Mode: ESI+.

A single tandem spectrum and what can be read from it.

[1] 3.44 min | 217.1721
strong (>30%): 145.0753 [C9H9N2+ (C5H12 lost)] 217.1698 [C14H21N2+ (precursor)]
weak (<5%): 146.0793 159.0909 [C10H11N2+ (C4H10 lost)] 160.0990 161.0944 200.9464

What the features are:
1 (217.1721): Ion C14H21N2+, likely [M+H]+ of C14H20N2; structure open.
Candidates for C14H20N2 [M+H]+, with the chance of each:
  Cipralisant, CC(C)(C)CCC#CC1CC1c1cnc[nH]1, p=0.49
  2,2,4,7,8-pentamethyl-1,3-dihydro-1,5-benzodiazepine, CC1=Nc2cc(C)c(C)cc2NC(C)(C)C1, p=0.06
  2,4-diethyl-2-methyl-1,3-dihydro-1,5-benzodiazepine, CCC1=Nc2ccccc2NC(C)(CC)C1, p=0.04
  none of these, p=0.41
